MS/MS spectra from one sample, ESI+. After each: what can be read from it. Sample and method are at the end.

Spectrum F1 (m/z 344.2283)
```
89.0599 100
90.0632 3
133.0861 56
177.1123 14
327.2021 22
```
C14H30O8, seen as [M+NH4]+; assigned to heptaethylene glycol, OCCOCCOCCOCCOCCOCCOCCO. Likely class: Organooxygen compounds. Estimated probability 0.96. tR 136 s.
Chance of each structure for C14H30O8 [M+NH4]+: heptaethylene glycol, OCCOCCOCCOCCOCCOCCOCCO 0.96; none of these 0.04
Peaks: 89.0599 C4H9O2+ (piece *CCOCCO); 133.0861 C6H13O3+ (piece *CCOCCOCCO); 177.1123 C8H17O4+ (piece *CCOCCOCCOCCO); 327.2021 C14H31O8+ loss of NH3

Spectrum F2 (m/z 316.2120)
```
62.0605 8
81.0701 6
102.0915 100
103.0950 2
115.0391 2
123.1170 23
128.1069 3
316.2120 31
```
Ion C16H30NO5+, likely [M+H]+ of C16H29NO5; structure open. Estimated probability 0.90. tR 127 s.
Chance of each structure for C16H29NO5 [M+H]+: COC(=O)CCC(=O)OCCN1C(C)(C)CC(O)CC1(C)C 0.11; CC1(C)CC(OC(=O)CCCC(=O)O)CC(C)(C)N1CCO (in silico) 0.03; COC(=O)CCC(=O)OC1CC(C)(C)N(CCO)C(C)(C)C1 (in silico) 0.03; none of these 0.83
Peaks: 62.0605 C2H8NO+; 81.0701 C6H9+; 102.0915 C5H12NO+; 123.1170 C9H15+ loss of C7H15NO5; 316.2120 C16H30NO5+ precursor

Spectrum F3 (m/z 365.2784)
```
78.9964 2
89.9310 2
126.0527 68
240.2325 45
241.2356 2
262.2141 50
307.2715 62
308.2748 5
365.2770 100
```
[M+Na]+ of C19H38N2O3: Lauramidopropyl betaine, CCCCCCCCCCCC(=O)NCCC[N+](C)(C)CC(=O)[O-], or an isomer much like it. Estimated probability 0.94. tR 296 s.
Chance of each structure for C19H38N2O3 [M+Na]+: Lauramidopropyl betaine, CCCCCCCCCCCC(=O)NCCC[N+](C)(C)CC(=O)[O-] 0.94; none of these 0.06
Peaks: 126.0527 C4H9NNaO2+; 240.2325 C15H30NO+ loss of C4H8NNaO2; 262.2141 C15H29NNaO+ loss of C4H9NO2; 307.2715 C17H36N2NaO+ loss of C2H2O2; 365.2770 C19H38N2NaO3+ precursor

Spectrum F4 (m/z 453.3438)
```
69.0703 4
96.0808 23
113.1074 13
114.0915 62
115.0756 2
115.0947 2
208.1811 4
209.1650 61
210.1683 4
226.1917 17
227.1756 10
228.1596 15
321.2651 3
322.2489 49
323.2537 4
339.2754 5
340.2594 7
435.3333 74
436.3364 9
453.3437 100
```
Composition C24H45N4O4+; not identified further. Estimated probability 0.99. tR 174 s.
Peaks: 69.0703 C5H9+; 96.0808 C6H10N+; 113.1074 C6H13N2+; 114.0915 C6H12NO+; 208.1811 C12H22N3+; 209.1650 C12H21N2O+; 226.1917 C12H24N3O+; 227.1756 C12H23N2O2+; 228.1596 C12H22NO3+; 322.2489 C18H32N3O2+ loss of C6H13NO2; 339.2754 C18H35N4O2+ loss of C6H10O2; 340.2594 C18H34N3O3+ loss of C6H11NO; 435.3333 C24H43N4O3+ loss of H2O; 453.3437 C24H45N4O4+ precursor

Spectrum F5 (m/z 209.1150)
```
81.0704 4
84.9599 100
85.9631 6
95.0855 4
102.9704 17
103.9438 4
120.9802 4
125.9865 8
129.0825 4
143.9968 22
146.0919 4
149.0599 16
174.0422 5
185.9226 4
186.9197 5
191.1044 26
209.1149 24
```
No annotation. tR 215 s.

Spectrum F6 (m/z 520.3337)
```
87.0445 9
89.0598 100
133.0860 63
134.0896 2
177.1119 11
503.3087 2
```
[M+NH4]+, C22H46O12, OCCOCCOCCOCCOCCOCCOCCOCCOCCOCCOCCO, undecaethylene glycol [level 2]. tR 173 s.
Peaks: 87.0445 C4H7O2+; 89.0598 C4H9O2+ (piece *CCOCCO); 133.0860 C6H13O3+ (piece *CCOCCOCCO); 177.1119 C8H17O4+ (piece *CCOCCOCCOCCO); 503.3087 C22H47O12+ loss of NH3

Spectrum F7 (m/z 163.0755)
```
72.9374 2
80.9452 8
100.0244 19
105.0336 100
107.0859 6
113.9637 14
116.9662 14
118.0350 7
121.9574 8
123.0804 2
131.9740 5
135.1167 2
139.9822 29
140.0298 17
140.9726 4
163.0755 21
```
Composition C10H11O2+; not identified further. Estimated probability 0.94. tR 255 s.
Chance of each structure: 3-hydroxypropyl benzoate, O=C(OCCCO)c1ccccc1 as [M+H-H2O]+ 0.05; Benzoylacetone, CC(=O)CC(=O)c1ccccc1 as [M+H]+ 0.05; Allyl benzoate, C=CCOC(=O)c1ccccc1 as [M+H]+ 0.04; none of these 0.86
Peaks: 105.0336 C7H5O+ loss of C3H6O; 107.0859 C8H11+ loss of C2O2; 163.0755 C10H11O2+ precursor

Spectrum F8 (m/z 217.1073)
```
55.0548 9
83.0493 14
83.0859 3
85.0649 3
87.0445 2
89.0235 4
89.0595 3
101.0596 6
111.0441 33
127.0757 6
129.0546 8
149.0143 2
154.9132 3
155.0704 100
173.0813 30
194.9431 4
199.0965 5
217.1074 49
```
Composition C10H17O5+; not identified further. Estimated probability 0.99. tR 166 s.
Peaks: 55.0548 C4H7+ loss of C6H10O5; 83.0493 C5H7O+ loss of C5H10O4; 89.0235 C3H5O3+ loss of C7H12O2; 101.0596 C5H9O2+ loss of C5H8O3; 111.0441 C6H7O2+ loss of C4H10O3; 127.0757 C7H11O2+ loss of C3H6O3; 129.0546 C6H9O3+ loss of C4H8O2; 155.0704 C8H11O3+ loss of C2H6O2; 173.0813 C8H13O4+ loss of C2H4O; 199.0965 C10H15O4+ loss of H2O; 217.1074 C10H17O5+ precursor

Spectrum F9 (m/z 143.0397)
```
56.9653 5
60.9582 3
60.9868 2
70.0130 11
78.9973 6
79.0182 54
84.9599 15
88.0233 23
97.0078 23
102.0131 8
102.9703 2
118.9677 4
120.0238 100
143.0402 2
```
Unknown. tR 214 s.

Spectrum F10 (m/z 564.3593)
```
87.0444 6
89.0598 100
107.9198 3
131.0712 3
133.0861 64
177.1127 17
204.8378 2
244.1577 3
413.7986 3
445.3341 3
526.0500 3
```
C24H50O13, [M+NH4]+: dodecaethylene glycol or an isomer (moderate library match). OCCOCCOCCOCCOCCOCCOCCOCCOCCOCCOCCOCCO. tR 178 s.
Peaks: 87.0444 C4H7O2+; 89.0598 C4H9O2+; 131.0712 C6H11O3+; 133.0861 C6H13O3+; 177.1127 C8H17O4+

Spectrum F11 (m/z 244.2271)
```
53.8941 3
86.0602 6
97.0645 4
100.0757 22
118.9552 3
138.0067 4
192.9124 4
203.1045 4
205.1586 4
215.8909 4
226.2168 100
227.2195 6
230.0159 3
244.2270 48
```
Ion C14H30NO2+, likely [M+H]+ of C14H29NO2; structure open. Estimated probability 0.93. tR 267 s.
Peaks: 86.0602 C4H8NO+ loss of C10H22O; 100.0757 C5H10NO+ loss of C9H20O; 226.2168 C14H28NO+ loss of H2O; 244.2270 C14H30NO2+ precursor

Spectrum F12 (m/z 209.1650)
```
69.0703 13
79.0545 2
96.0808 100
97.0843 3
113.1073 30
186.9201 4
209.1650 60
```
Composition C12H21N2O+; not identified further. Estimated probability 0.99. tR 52 s.
Peaks: 69.0703 C5H9+ loss of C7H12N2O; 96.0808 C6H10N+ loss of C6H11NO; 113.1073 C6H13N2+ loss of C6H8O; 209.1650 C12H21N2O+ precursor

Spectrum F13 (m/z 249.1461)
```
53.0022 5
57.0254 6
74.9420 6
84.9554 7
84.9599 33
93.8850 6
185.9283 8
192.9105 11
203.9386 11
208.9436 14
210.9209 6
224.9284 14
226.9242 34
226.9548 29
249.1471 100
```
Not annotated. tR 298 s.

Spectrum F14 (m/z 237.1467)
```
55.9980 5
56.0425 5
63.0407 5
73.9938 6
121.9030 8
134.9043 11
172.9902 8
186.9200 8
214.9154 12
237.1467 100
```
No annotation. tR 239 s.

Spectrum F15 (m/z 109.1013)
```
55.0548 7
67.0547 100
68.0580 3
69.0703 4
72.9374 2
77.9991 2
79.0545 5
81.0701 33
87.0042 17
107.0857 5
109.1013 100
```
Composition C8H13+; not identified further. Estimated probability 1.00. tR 163 s.
Peaks: 55.0548 C4H7+ loss of C4H6; 67.0547 C5H7+ loss of C3H6; 69.0703 C5H9+ loss of C3H4; 79.0545 C6H7+ loss of C2H6; 81.0701 C6H9+ loss of C2H4; 109.1013 C8H13+ precursor

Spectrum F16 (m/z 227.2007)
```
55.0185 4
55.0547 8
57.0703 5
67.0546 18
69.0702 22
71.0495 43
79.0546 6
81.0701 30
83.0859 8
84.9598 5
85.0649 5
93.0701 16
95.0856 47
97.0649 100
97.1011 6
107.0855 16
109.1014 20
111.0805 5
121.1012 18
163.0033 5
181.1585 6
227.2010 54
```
Ion C14H27O2+, likely [M+H]+ of C14H26O2; structure open. Estimated probability 0.82. tR 294 s.
Chance of each structure for C14H26O2 [M+H]+: oxacyclopentadecan-8-one, O=C1CCCCCCCOCCCCCC1 0.06; 14-hydroxytetradec-9-en-2-one, CC(=O)CCCCCCC=CCCCCO 0.05; tetradeca-5,9-diene-1,14-diol, OCCCCC=CCCC=CCCCCO 0.04; none of these 0.85
Peaks: 55.0185 C3H3O+ loss of C11H24O; 55.0547 C4H7+ loss of C10H20O2; 57.0703 C4H9+ loss of C10H18O2; 67.0546 C5H7+ loss of C9H20O2; 69.0702 C5H9+ loss of C9H18O2; 71.0495 C4H7O+ loss of C10H20O; 79.0546 C6H7+ loss of C8H20O2; 81.0701 C6H9+ loss of C8H18O2; 83.0859 C6H11+ loss of C8H16O2; 85.0649 C5H9O+ loss of C9H18O; 93.0701 C7H9+ loss of C7H18O2; 95.0856 C7H11+ loss of C7H16O2; 97.0649 C6H9O+ loss of C8H18O; 97.1011 C7H13+ loss of C7H14O2; 107.0855 C8H11+ loss of C6H16O2; 109.1014 C8H13+ loss of C6H14O2; 111.0805 C7H11O+ loss of C7H16O; 121.1012 C9H13+ loss of C5H14O2; 181.1585 C12H21O+ loss of C2H6O; 227.2010 C14H27O2+ precursor

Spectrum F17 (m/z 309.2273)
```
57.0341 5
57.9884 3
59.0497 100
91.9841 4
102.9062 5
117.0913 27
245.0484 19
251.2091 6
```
Ion C15H33O6+, likely [M+H]+ of C15H32O6; structure open. Estimated probability 0.97. tR 205 s.
Chance of each structure for C15H32O6 [M+H]+: PPG (5), CC(O)COC(C)COC(C)COC(C)COC(C)CO 0.28; CC(O)COCC(C)OC(C)COCC(C)OC(C)CO 0.08; CC(O)COC(C)COCC(C)OCC(C)OCC(C)O 0.04; OCCCOCCCOCCCOCCCOCCCO 0.03; none of these 0.57
Peaks: 57.0341 C3H5O+; 59.0497 C3H7O+; 117.0913 C6H13O2+ loss of C9H20O4

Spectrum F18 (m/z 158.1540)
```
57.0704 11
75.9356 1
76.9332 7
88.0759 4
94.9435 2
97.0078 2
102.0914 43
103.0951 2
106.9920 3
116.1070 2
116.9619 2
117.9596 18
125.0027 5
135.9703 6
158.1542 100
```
Ion C9H20NO+, likely [M+H]+ of C9H19NO; structure open. Estimated probability 0.91. tR 275 s.
Peaks: 57.0704 C4H9+ loss of C5H11NO; 88.0759 C4H10NO+ loss of C5H10; 102.0914 C5H12NO+ loss of C4H8; 158.1542 C9H20NO+ precursor

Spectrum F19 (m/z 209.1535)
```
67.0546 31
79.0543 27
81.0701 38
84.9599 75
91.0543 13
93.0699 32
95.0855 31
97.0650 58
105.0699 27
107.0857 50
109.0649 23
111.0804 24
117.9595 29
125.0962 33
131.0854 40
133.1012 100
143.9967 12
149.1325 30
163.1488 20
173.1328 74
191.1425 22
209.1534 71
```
Composition C13H21O2+; not identified further. Estimated probability 1.00. tR 278 s.
Peaks: 67.0546 C5H7+ loss of C8H14O2; 79.0543 C6H7+ loss of C7H14O2; 81.0701 C6H9+ loss of C7H12O2; 91.0543 C7H7+ loss of C6H14O2; 93.0699 C7H9+ loss of C6H12O2; 95.0855 C7H11+ loss of C6H10O2; 97.0650 C6H9O+ loss of C7H12O; 105.0699 C8H9+ loss of C5H12O2; 107.0857 C8H11+ loss of C5H10O2; 109.0649 C7H9O+ loss of C6H12O; 111.0804 C7H11O+ loss of C6H10O; 125.0962 C8H13O+ loss of C5H8O; 131.0854 C10H11+ loss of C3H10O2; 133.1012 C10H13+ loss of C3H8O2; 149.1325 C11H17+ loss of C2H4O2; 163.1488 C12H19+ loss of CH2O2; 173.1328 C13H17+ loss of 2 H2O; 191.1425 C13H19O+ loss of H2O; 209.1534 C13H21O2+ precursor

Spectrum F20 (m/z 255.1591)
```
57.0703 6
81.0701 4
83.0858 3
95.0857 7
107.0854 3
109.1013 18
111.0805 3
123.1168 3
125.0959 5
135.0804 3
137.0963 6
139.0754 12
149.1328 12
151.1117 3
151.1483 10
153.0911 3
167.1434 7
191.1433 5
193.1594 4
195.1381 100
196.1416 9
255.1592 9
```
Ion C14H23O4+, likely [M+H]+ of C14H22O4; structure open. Estimated probability 0.91. tR 287 s.
Peaks: 57.0703 C4H9+ loss of C10H14O4; 95.0857 C7H11+ loss of C7H12O4; 109.1013 C8H13+ loss of C6H10O4; 125.0959 C8H13O+ loss of C6H10O3; 137.0963 C9H13O+ loss of C5H10O3; 139.0754 C8H11O2+ loss of C6H12O2; 149.1328 C11H17+ loss of C3H6O4; 151.1483 C11H19+ loss of C3H4O4; 167.1434 C11H19O+ loss of C3H4O3; 191.1433 C13H19O+ loss of CH2O2 + H2O; 193.1594 C13H21O+ loss of CH2O3; 195.1381 C12H19O2+ loss of C2H4O2; 255.1592 C14H23O4+ precursor

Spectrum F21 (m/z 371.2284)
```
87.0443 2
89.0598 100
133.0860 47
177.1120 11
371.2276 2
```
C16H34O9, seen as [M+H]+; assigned to Octaethylene glycol, OCCOCCOCCOCCOCCOCCOCCOCCO. Estimated probability 0.92. tR 149 s.
Chance of each structure for C16H34O9 [M+H]+: Octaethylene glycol, OCCOCCOCCOCCOCCOCCOCCOCCO 0.92; none of these 0.08
Peaks: 89.0598 C4H9O2+ (piece *CCOCCO); 133.0860 C6H13O3+ (piece *CCOCCOCCO); 177.1120 C8H17O4+ (piece *CCOCCOCCOCCO); 371.2276 C16H35O9+ precursor

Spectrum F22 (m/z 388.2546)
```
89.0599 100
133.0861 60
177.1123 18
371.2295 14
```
C16H34O9, seen as [M+NH4]+; assigned to Octaethylene glycol, OCCOCCOCCOCCOCCOCCOCCOCCO. Estimated probability 0.90. tR 149 s.
Chance of each structure for C16H34O9 [M+NH4]+: Octaethylene glycol, OCCOCCOCCOCCOCCOCCOCCOCCO 0.90; none of these 0.10
Peaks: 89.0599 C4H9O2+ (piece *CCOCCO); 133.0861 C6H13O3+ (piece *CCOCCOCCO); 177.1123 C8H17O4+ (piece *CCOCCOCCOCCO)

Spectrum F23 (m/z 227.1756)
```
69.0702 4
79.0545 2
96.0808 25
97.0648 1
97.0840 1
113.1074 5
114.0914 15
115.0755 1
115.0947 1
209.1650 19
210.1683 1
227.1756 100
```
Composition C12H23N2O2+; not identified further. Estimated probability 0.99. tR 51 s.
Peaks: 69.0702 C5H9+ loss of C7H14N2O2; 79.0545 C6H7+ loss of C6H16N2O2; 96.0808 C6H10N+ loss of C6H13NO2; 97.0648 C6H9O+ loss of C6H14N2O; 113.1074 C6H13N2+ loss of C6H10O2; 114.0914 C6H12NO+ loss of C6H11NO; 115.0755 C6H11O2+ loss of C6H12N2; 209.1650 C12H21N2O+ loss of H2O; 227.1756 C12H23N2O2+ precursor

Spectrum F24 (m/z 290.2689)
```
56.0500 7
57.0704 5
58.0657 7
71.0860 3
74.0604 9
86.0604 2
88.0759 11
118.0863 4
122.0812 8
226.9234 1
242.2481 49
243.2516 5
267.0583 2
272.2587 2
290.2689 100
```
Composition C16H36NO3+; not identified further. Estimated probability 0.99. tR 307 s.
Peaks: 56.0500 C3H6N+; 57.0704 C4H9+; 58.0657 C3H8N+; 71.0860 C5H11+; 74.0604 C3H8NO+; 86.0604 C4H8NO+; 88.0759 C4H10NO+; 118.0863 C5H12NO2+ loss of C11H24O; 122.0812 C4H12NO3+ loss of C12H24; 242.2481 C15H32NO+ loss of CH4O2; 290.2689 C16H36NO3+ precursor

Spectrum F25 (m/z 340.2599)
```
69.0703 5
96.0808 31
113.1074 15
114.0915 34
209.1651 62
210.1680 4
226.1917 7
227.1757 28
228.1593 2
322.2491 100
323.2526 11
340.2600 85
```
Composition C18H34N3O3+; not identified further. Estimated probability 0.99. tR 147 s.
Peaks: 69.0703 C5H9+; 96.0808 C6H10N+; 113.1074 C6H13N2+; 114.0915 C6H12NO+; 209.1651 C12H21N2O+ loss of C6H13NO2; 226.1917 C12H24N3O+ loss of C6H10O2; 227.1757 C12H23N2O2+ loss of C6H11NO; 322.2491 C18H32N3O2+ loss of H2O; 340.2600 C18H34N3O3+ precursor

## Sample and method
MS platform: Q Exactive
Method: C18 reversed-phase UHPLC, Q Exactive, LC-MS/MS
Run type: standard
Material: Sigma chemical standard mixture
Study: ONR - Primary - Standards
